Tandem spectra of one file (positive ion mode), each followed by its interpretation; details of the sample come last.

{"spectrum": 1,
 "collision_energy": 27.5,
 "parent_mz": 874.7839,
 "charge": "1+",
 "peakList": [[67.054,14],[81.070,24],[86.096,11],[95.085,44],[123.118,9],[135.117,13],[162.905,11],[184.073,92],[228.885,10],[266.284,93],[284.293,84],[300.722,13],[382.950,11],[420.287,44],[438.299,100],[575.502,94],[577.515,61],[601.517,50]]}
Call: Precursor ion composition C55H104NO6+; no structure assigned. Observed at 417 s.
Assigned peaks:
- 67.054 C5H7+
- 81.070 C6H9+
- 86.096 C5H12N+
- 95.085 C7H11+
- 135.117 C10H15+
- 266.284 C18H36N+
- 420.287 C25H40O5+•
- 575.502 C37H67O4+
- 601.517 C39H69O4+

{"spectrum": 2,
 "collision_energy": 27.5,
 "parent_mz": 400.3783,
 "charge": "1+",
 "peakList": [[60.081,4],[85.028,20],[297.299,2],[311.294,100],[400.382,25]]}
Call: Ion C24H50NO3+, likely [M]+ of C24H50NO3; structure open. Observed at 419 s.
Assigned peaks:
- 85.028 C4H5O2+
- 311.294 C20H39O2+ (C4H11NO lost)
- 400.382 precursor
Candidates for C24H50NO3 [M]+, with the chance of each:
- 2-hydroxyethyl-dimethyl-(2-octadecanoyloxyethyl)azanium, CCCCCCCCCCCCCCCCCC(=O)OCC[N+](C)(C)CCO (0.49)
- other (0.51)

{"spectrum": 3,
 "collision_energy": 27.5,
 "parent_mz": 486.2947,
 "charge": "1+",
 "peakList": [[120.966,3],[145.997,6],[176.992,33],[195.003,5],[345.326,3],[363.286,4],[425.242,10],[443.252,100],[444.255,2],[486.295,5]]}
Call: Lipid LPE O-18:2 (C23H46NO6P, [M+Na]+); chains and positions are not fixed. Observed at 420 s.
Assigned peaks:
- 145.997 C2H6NNaO3P+
- 176.992 C3H7NaO5P+
- 195.003 C3H9NaO6P+
- 425.242 C21H39NaO5P+ (C2H7NO lost)
- 443.252 C21H41NaO6P+ (C2H5N lost)
- 486.295 precursor

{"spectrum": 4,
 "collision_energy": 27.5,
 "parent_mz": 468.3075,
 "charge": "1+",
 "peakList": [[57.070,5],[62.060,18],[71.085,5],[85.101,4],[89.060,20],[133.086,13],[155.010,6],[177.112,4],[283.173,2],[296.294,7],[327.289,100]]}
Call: Lipid: LPE 17:0 (C22H46NO7P, [M+H]+). Branching and the place of the chain on the backbone are not determined. Observed at 420 s.
Assigned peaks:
- 57.070 C4H9+
- 62.060 C2H8NO+
- 71.085 C5H11+
- 85.101 C6H13+
- 89.060 C4H9O2+
- 133.086 C6H13O3+
- 155.010 C3H8O5P+
- 296.294 C19H38NO+ (C3H9O6P lost)
- 327.289 C20H39O3+ (C2H8NO4P lost)

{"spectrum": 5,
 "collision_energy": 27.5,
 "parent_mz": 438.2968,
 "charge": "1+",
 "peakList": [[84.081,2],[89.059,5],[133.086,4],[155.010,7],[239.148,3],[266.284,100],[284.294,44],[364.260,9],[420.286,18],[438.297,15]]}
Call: LPE O-16:1, C21H44NO6P, [M+H]+ (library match). Compound class: ether lysophosphatidylethanolamine. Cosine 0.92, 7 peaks. Observed at 421 s.
Assigned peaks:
- 84.081 C5H10N+
- 155.010 C3H8O5P+
- 266.284 C18H36N+ (C3H9O6P lost)
- 284.294 C18H38NO+ (C3H7O5P lost)
- 364.260 C18H39NO4P+ (C3H6O2 lost)
- 420.286 C21H43NO5P+ (H2O lost)
- 438.297 precursor

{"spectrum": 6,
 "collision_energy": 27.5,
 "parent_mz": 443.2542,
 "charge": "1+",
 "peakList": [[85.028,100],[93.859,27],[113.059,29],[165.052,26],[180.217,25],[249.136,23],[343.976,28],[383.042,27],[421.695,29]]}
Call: No confident match or formula. Observed at 425 s.

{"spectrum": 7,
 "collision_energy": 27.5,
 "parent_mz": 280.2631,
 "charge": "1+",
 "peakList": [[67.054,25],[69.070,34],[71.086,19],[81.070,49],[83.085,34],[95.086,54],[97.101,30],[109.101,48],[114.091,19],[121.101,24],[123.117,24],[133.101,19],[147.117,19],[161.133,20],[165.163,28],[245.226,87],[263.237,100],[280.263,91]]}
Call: The ion is C18H34NO+. Possibly formed in the source. Observed at 427 s.
Assigned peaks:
- 67.054 C5H7+
- 69.070 C5H9+
- 71.086 C5H11+
- 81.070 C6H9+ (C12H25NO lost)
- 83.085 C6H11+ (C12H23NO lost)
- 95.086 C7H11+ (C11H23NO lost)
- 97.101 C7H13+ (C11H21NO lost)
- 109.101 C8H13+ (C10H21NO lost)
- 114.091 C6H12NO+ (C12H22 lost)
- 121.101 C9H13+ (C9H21NO lost)
- 123.117 C9H15+ (C9H19NO lost)
- 133.101 C10H13+ (C8H21NO lost)
- 147.117 C11H15+ (C7H19NO lost)
- 165.163 C12H21+ (C6H13NO lost)
- 245.226 C18H29+ (H2O + NH3 lost)
- 263.237 C18H31O+ (NH3 lost)
- 280.263 precursor

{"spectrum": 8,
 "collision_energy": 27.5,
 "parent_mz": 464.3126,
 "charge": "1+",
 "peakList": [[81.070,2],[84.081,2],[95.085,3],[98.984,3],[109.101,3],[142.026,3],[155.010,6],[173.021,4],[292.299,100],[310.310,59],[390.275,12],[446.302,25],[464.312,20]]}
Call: Ion C23H47NO6P+, likely [M+H]+ of C23H46NO6P; structure open. Class: Glycerophospholipids. Observed at 428 s.
Assigned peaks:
- 155.010 C3H8O5P+
- 292.299 C20H38N+ (C3H9O6P lost)
- 310.310 C20H40NO+ (C3H7O5P lost)
- 390.275 C20H41NO4P+ (C3H6O2 lost)
- 446.302 C23H45NO5P+ (H2O lost)
- 464.312 precursor
Candidates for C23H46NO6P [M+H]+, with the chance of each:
- CCCCCC=CCC=CCCCCCCCCNCCOP(=O)(O)OCC(O)CO (in silico) (0.13)
- other (0.87)

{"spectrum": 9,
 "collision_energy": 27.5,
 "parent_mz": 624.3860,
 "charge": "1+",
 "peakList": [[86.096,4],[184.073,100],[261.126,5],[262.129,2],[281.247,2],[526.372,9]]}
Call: The ion is C30H59NO10P+. Class: Glycerophospholipids. Observed at 430 s.
Assigned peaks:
- 261.126 C12H22O4P+
- 526.372 C29H52NO7+ (CH7O3P lost)

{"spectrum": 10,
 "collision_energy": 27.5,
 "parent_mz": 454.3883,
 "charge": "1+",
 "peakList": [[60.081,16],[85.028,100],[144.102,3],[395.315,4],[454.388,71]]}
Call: Fragments are those of a acylcarnitine. Mass fits CAR 20:1, C27H51NO4, as [M+H]+. The chain is known only by its carbons and double bonds. Observed at 430 s.
Assigned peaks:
- 60.081 C3H10N+
- 85.028 C4H5O2+
- 454.388 precursor

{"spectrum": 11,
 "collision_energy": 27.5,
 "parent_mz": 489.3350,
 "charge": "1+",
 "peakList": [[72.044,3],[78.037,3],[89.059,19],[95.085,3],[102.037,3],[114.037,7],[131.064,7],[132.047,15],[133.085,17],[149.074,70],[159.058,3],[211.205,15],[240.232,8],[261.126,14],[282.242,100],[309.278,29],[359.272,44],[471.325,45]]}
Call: Ion C25H49N2O5S+, likely [M+H]+ of C25H48N2O5S; structure open. Observed at 431 s.
Assigned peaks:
- 114.037 C5H8NS+
- 131.064 C5H11N2S+
- 132.047 C5H10NOS+
- 149.074 C5H13N2OS+
- 211.205 C14H27O+
- 240.232 C15H30NO+
- 261.126 C11H21N2O3S+
- 282.242 C17H32NO2+
- 309.278 C20H37O2+ (C5H12N2O3S lost)
- 359.272 C19H39N2O2S+ (C6H10O3 lost)
- 471.325 C25H47N2O4S+ (H2O lost)
Candidates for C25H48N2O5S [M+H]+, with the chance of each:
- CCCCCCCCCCCCCC(=O)SCCNC(=O)CCNC(=O)C(O)C(C)(C)CO (in silico) (0.11)
- CCCCCCCCCCCCCC(=O)N(CCC(=O)NCCS)C(=O)C(O)C(C)(C)CO (0.11)
- other (0.78)

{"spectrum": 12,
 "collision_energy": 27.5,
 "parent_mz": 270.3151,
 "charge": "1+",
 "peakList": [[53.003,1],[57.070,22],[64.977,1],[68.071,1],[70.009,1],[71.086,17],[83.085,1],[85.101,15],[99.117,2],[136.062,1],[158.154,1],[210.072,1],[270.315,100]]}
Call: The ion is C18H40N+. Observed at 433 s.
Assigned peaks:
- 57.070 C4H9+
- 71.086 C5H11+ (C13H29N lost)
- 85.101 C6H13+ (C12H27N lost)
- 99.117 C7H15+ (C11H25N lost)
- 270.315 precursor

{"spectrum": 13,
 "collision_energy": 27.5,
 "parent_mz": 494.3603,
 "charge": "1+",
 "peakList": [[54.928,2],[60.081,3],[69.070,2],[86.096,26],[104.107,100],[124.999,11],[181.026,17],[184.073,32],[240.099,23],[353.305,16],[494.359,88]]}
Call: Ion C25H53NO6P+, likely [M+H]+ of C25H52NO6P; structure open. Class: Glycerophospholipids. Observed at 434 s.
Assigned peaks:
- 86.096 C5H12N+
- 104.107 C5H14NO+
- 124.999 C2H6O4P+
- 181.026 C5H10O5P+
- 240.099 C8H19NO5P+
- 353.305 C22H41O3+ (C3H12NO3P lost)
- 494.359 precursor

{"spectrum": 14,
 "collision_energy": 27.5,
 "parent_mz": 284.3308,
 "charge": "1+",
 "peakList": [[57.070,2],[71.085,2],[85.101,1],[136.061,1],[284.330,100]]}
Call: The ion is C19H42N+. Class: Organonitrogen compounds. Observed at 437 s.
Assigned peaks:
- 57.070 C4H9+
- 71.085 C5H11+
- 85.101 C6H13+ (C13H29N lost)
- 284.330 precursor

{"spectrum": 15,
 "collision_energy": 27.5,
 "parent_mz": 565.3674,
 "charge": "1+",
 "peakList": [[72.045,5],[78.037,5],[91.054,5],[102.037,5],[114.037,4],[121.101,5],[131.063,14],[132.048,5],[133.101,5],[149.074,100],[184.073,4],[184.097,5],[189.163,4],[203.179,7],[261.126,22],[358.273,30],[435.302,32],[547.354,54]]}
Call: Ion C31H53N2O5S+, likely [M+H]+ of C31H52N2O5S; structure open. Observed at 437 s.
Assigned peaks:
- 72.045 C3H6NO+
- 78.037 C2H8NS+
- 91.054 C7H7+
- 102.037 C4H8NS+
- 114.037 C5H8NS+
- 121.101 C9H13+
- 131.063 C5H11N2S+
- 132.048 C5H10NOS+
- 133.101 C10H13+
- 149.074 C5H13N2OS+
- 184.097 C9H14NO3+
- 189.163 C14H21+
- 203.179 C15H23+
- 261.126 C11H21N2O3S+
- 358.273 C23H36NO2+
- 547.354 C31H51N2O4S+ (H2O lost)
Candidates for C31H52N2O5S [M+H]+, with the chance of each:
- CCCCCC=CCC=CCC=CCC=CCCCC(=O)SCCNC(=O)CCNC(=O)C(O)C(C)(C)CO (in silico) (0.15)
- other (0.85)

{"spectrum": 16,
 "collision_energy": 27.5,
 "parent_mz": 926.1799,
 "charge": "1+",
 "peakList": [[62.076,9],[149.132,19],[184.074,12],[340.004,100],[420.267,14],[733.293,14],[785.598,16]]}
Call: No confident match or formula. Observed at 438 s.

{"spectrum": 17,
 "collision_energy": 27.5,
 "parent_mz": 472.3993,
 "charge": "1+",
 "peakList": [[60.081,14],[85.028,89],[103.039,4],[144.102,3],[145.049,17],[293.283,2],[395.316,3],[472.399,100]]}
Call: acylcarnitine; CAR 20:0;O; C27H53NO5; [M+H]+. Observed at 444 s.
Assigned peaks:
- 60.081 C3H10N+
- 85.028 C4H5O2+
- 103.039 C4H7O3+
- 145.049 C6H9O4+
- 472.399 precursor

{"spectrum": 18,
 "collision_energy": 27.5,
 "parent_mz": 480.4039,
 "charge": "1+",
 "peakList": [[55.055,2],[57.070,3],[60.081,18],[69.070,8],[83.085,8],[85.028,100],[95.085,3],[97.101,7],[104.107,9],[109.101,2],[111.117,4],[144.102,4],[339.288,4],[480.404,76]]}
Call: The ion is C29H54NO4+. Class: Fatty Acyls. Observed at 445 s.
Assigned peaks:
- 60.081 C3H10N+
- 69.070 C5H9+
- 83.085 C6H11+
- 85.028 C4H5O2+
- 97.101 C7H13+
- 104.107 C5H14NO+
- 144.102 C7H14NO2+
- 339.288 C21H39O3+ (C8H15NO lost)
- 480.404 precursor

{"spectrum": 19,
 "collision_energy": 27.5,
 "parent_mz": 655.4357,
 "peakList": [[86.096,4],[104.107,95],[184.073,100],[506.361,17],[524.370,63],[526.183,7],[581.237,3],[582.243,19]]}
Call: Unknown. Observed at 446 s.

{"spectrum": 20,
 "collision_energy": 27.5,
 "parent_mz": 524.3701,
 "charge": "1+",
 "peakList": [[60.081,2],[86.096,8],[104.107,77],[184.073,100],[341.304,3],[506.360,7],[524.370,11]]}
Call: [M+H]+ of LPC 18:0, C26H54NO7P (rule-based lipid annotation). Branching and the place of the chain on the backbone are not determined. Co-elutes with scan 19, which gives this ion as a fragment: possibly formed in the source. Observed at 446 s.
Assigned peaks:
- 86.096 C5H12N+
- 104.107 C5H14NO+
- 506.360 C26H53NO6P+ (H2O lost)
- 524.370 precursor

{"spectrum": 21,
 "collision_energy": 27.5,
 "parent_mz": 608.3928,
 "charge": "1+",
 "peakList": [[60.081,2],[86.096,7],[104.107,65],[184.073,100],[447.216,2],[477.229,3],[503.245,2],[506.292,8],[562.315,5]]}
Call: The ion is C30H59NO9P+. Class: Glycerophospholipids. Observed at 447 s.
Assigned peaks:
- 86.096 C5H12N+
- 104.107 C5H14NO+

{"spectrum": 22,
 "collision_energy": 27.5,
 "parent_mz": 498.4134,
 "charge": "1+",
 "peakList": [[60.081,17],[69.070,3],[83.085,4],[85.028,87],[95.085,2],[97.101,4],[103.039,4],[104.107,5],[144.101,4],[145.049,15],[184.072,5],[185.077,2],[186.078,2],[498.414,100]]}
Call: Fragments are those of a acylcarnitine. Mass fits CAR 22:1;O, C29H55NO5, as [M+H]+. Observed at 448 s.
Assigned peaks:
- 60.081 C3H10N+
- 83.085 C6H11+
- 85.028 C4H5O2+
- 97.101 C7H13+
- 103.039 C4H7O3+
- 104.107 C5H14NO+
- 144.101 C7H14NO2+
- 145.049 C6H9O4+
- 498.414 precursor

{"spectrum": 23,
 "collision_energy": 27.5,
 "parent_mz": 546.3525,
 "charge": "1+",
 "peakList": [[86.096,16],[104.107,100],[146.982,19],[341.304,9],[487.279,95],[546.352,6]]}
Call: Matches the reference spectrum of LPC 18:0: C26H54NO7P, ion [M+Na]+. The spectrum gives chain length, not branching or attachment site. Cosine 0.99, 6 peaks. Observed at 449 s.
Assigned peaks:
- 86.096 C5H12N+
- 104.107 C5H14NO+
- 146.982 C2H5NaO4P+
- 341.304 C21H41O3+
- 487.279 C23H45NaO7P+ (C3H9N lost)
- 546.352 precursor

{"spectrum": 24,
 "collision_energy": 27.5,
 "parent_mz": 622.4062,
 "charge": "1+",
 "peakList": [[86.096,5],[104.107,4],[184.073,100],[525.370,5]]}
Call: Ion C31H61NO9P+, likely [M]+ of C31H61NO9P; structure open. Class: Glycerophospholipids. Observed at 451 s.
Assigned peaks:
- 86.096 C5H12N+
- 104.107 C5H14NO+
- 525.370 C30H54O5P+ (CH7NO4 lost)

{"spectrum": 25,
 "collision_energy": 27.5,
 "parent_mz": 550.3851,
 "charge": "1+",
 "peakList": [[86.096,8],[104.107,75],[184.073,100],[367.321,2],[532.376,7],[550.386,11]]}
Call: LPC 20:1, C28H56NO7P, [M+H]+; lysophosphatidylcholine by its class-specific fragments. The chain is known only by its carbons and double bonds. Observed at 453 s.
Assigned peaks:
- 86.096 C5H12N+
- 104.107 C5H14NO+
- 532.376 C28H55NO6P+ (H2O lost)
- 550.386 precursor

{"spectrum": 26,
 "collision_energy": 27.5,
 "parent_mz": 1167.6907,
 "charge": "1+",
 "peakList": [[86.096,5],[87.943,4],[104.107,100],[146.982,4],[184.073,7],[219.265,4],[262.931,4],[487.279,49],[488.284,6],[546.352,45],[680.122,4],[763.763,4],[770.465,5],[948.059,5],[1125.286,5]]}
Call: Unassigned. Observed at 453 s.

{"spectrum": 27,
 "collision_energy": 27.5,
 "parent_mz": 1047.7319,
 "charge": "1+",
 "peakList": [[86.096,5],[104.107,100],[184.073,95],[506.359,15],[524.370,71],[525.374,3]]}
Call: The ion is C52H109N2O14P2+. Class: Glycerophospholipids. Observed at 454 s.
Assigned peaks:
- 86.096 C5H12N+
- 104.107 C5H14NO+
- 506.359 C26H53NO6P+

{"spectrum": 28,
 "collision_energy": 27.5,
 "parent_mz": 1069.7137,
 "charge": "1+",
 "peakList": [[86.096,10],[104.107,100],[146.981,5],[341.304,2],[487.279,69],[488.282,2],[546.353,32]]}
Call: The ion is C52H108N2NaO14P2+. Class: Glycerophospholipids. Observed at 454 s.
Assigned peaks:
- 86.096 C5H12N+
- 104.107 C5H14NO+
- 146.981 C2H5NaO4P+

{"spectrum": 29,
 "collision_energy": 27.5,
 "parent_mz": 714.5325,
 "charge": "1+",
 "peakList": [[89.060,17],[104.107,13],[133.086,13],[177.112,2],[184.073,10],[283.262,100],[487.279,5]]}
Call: Ion C36H76NO12+, likely [M+NH4]+ of C36H72O12; structure open. Class: Fatty Acyls. Observed at 455 s.
Assigned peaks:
- 89.060 C4H9O2+
- 133.086 C6H13O3+
- 283.262 C18H35O2+
Candidates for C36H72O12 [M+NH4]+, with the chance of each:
- CCCCCCCCCCCCCCCC(=O)OCCOCCOCCOCCOCCOCCOCCOCCOCCOCCO (0.51)
- other (0.49)

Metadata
Mass spectrometer: Thermo Q Exactive Orbitrap
Method: positive mode
Run type: pooled QC
Run details: treatment: High Fat Diet; material: Heart; sample source: Heart; chromatography: Reversed phase; Imtakt Cadenza CD-C18 (150 x 2.1mm, 3um)
Study: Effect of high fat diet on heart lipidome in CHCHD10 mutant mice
